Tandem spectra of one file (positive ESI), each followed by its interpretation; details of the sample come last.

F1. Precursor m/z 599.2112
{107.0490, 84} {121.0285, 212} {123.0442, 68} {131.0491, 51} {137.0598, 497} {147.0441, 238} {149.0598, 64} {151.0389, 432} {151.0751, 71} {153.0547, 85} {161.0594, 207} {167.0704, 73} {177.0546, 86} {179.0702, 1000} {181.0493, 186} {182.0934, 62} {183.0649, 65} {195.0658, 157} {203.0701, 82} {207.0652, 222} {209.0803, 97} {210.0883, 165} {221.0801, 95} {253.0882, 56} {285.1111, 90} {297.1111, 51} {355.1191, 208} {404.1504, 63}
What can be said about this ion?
C31H35O12+; most likely C31H34O12 as [M+H]+. No structure assigned. (p = 0.94). Retention time: 222 s.
Peak assignments: 297.1111 C18H17O4+; 285.1111 C17H17O4+; 221.0801 C12H13O4+; 210.0883 C11H14O4+•; 209.0803 C11H13O4+; 207.0652 C11H11O4+; 203.0701 C12H11O3+; 195.0658 C10H11O4+; 183.0649 C9H11O4+; 181.0493 C9H9O4+; 179.0702 C10H11O3+; 177.0546 C10H9O3+; 167.0704 C9H11O3+; 161.0594 C10H9O2+; 153.0547 C8H9O3+; 151.0751 C9H11O2+; 151.0389 C8H7O3+; 149.0598 C9H9O2+; 147.0441 C9H7O2+; 137.0598 C8H9O2+; 131.0491 C9H7O+; 123.0442 C7H7O2+; 121.0285 C7H5O2+; 107.0490 C7H7O+

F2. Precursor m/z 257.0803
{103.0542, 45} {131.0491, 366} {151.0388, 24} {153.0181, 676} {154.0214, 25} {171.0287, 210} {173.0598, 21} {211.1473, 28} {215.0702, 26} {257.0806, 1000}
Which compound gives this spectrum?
Level 2: Pinocembrin | C15H12O4 | [M+H]+ | O=C1CC(c2ccccc2)Oc2cc(O)cc(O)c21 Regioisomers cannot be ruled out by MS2. Retention time: 222 s.
Peak assignments: 257.0806 C15H13O4+ (precursor); 215.0702 C13H11O3+; 173.0598 C11H9O2+; 153.0181 C7H5O4+; 151.0388 C8H7O3+; 131.0491 C9H7O+; 103.0542 C8H7+

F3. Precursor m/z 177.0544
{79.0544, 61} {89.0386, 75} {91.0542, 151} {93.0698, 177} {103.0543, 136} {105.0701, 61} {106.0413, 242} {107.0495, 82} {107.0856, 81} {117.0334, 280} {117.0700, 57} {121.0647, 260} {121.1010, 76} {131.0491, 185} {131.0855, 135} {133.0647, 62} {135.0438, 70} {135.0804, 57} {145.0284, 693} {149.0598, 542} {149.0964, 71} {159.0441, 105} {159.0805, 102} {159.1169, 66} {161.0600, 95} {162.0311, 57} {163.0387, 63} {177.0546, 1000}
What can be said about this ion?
The ion is C10H9O3+. (p = 1.00). Retention time: 221 s.
Peak assignments: 177.0546 C10H9O3+ (precursor); 163.0387 C9H7O3+; 159.0441 C10H7O2+; 149.0598 C9H9O2+; 145.0284 C9H5O2+; 135.0438 C8H7O2+; 133.0647 C9H9O+; 131.0491 C9H7O+; 121.0647 C8H9O+; 117.0334 C8H5O+; 107.0495 C7H7O+; 106.0413 C7H6O+•; 105.0701 C8H9+; 103.0543 C8H7+; 93.0698 C7H9+; 91.0542 C7H7+; 89.0386 C7H5+; 79.0544 C6H7+

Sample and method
Mass spectrometer: Q Exactive
Study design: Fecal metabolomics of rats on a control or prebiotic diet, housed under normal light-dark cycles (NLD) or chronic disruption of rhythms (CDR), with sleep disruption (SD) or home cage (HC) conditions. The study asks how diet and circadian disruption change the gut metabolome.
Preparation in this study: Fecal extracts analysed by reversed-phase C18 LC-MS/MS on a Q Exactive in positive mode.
Run type: medium control
Dataset: ONR Primary - Rat - fecal
